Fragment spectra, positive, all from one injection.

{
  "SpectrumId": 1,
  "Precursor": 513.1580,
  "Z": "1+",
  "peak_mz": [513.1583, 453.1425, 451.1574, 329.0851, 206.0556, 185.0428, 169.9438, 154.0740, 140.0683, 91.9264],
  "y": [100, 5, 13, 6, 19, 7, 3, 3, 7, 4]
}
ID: Ion C21H30NaO13+, likely [M+Na]+ of C21H30O13; structure open. Likely class: Saccharolipids. (p = 0.94). RT 2.2 min.
Chance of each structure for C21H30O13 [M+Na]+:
0.15 COc1cc(CO)cc(OC)c1OC1OC(COC(=O)CC(C)(O)CC(=O)O)C(O)C(O)C1O (in silico)
0.06 COc1cc(OC2OC(COC(=O)CC(C)(O)CC(=O)O)C(O)C(O)C2O)cc(OC)c1OC (in silico)
0.79 other
Annotated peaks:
185.0428 C6H10NaO5+
206.0556 C9H11NaO4+•
329.0851 C12H18NaO9+
451.1574 C20H28NaO10+
513.1583 C21H30NaO13+ precursor

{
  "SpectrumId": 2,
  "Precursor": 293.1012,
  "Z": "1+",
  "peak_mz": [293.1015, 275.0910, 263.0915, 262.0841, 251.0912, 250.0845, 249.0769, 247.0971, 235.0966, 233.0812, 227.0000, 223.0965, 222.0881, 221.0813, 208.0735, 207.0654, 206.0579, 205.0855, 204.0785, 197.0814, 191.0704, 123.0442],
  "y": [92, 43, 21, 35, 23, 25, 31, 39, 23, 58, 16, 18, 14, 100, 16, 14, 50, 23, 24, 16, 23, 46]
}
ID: Ion C15H17O6+; neutral C15H16O6, RDBE 8; structure open. RT 2.2 min.
Annotated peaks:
123.0442 C7H7O2+
191.0704 C11H11O3+
197.0814 C10H13O4+
204.0785 C12H12O3+•
205.0855 C12H13O3+
206.0579 C11H10O4+•
207.0654 C11H11O4+
208.0735 C11H12O4+•
221.0813 C12H13O4+
222.0881 C12H14O4+•
223.0965 C12H15O4+
233.0812 C13H13O4+
235.0966 C13H15O4+
247.0971 C14H15O4+
249.0769 C13H13O5+
250.0845 C13H14O5+•
251.0912 C13H15O5+
262.0841 C14H14O5+•
263.0915 C14H15O5+
275.0910 C15H15O5+
293.1015 C15H17O6+ precursor

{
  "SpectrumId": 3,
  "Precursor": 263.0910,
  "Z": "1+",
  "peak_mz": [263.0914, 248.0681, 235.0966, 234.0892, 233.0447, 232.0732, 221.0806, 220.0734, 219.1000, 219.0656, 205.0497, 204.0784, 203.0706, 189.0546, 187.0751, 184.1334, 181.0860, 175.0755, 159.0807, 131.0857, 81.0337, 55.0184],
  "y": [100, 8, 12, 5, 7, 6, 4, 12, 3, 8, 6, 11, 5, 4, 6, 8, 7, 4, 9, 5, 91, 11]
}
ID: Ion formula C14H15O5+; adduct and structure open. (p = 0.99). RT 2.2 min.
Annotated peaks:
55.0184 C3H3O+
81.0337 C5H5O+
131.0857 C10H11+
159.0807 C11H11O+
175.0755 C11H11O2+
181.0860 C10H13O3+
187.0751 C12H11O2+
203.0706 C12H11O3+
204.0784 C12H12O3+•
205.0497 C11H9O4+
219.0656 C12H11O4+
220.0734 C12H12O4+•
221.0806 C12H13O4+
233.0447 C12H9O5+
235.0966 C13H15O4+
263.0914 C14H15O5+ precursor

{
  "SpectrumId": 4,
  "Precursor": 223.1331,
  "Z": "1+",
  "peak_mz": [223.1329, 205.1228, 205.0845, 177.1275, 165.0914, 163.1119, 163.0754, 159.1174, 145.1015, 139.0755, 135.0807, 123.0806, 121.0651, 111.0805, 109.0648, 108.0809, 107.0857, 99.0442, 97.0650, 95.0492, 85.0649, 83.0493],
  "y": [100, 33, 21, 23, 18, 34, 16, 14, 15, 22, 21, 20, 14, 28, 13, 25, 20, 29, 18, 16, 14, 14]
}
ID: Ion formula C13H19O3+; adduct and structure open. (p = 0.98). RT 2.4 min.
Chance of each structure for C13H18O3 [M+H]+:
0.13 CC(=O)C=CC12OC1(C)C(=O)CCC2(C)C
0.87 other
Annotated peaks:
83.0493 C5H7O+
85.0649 C5H9O+
95.0492 C6H7O+
97.0650 C6H9O+
99.0442 C5H7O2+
107.0857 C8H11+
109.0648 C7H9O+
111.0805 C7H11O+
121.0651 C8H9O+
123.0806 C8H11O+
135.0807 C9H11O+
139.0755 C8H11O2+
145.1015 C11H13+
159.1174 C12H15+
163.0754 C10H11O2+
163.1119 C11H15O+
165.0914 C10H13O2+
177.1275 C12H17O+
205.1228 C13H17O2+
223.1329 C13H19O3+ precursor

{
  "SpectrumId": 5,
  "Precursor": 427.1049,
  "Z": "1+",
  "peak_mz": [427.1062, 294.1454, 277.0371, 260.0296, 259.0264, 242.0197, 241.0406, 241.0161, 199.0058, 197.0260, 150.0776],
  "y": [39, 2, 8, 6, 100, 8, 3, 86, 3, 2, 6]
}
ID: No confident match or formula. RT 2.4 min.

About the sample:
Acquired on: Q Exactive
Method: C18 RP-UHPLC Q Exactive positive
Run type: blank
Study: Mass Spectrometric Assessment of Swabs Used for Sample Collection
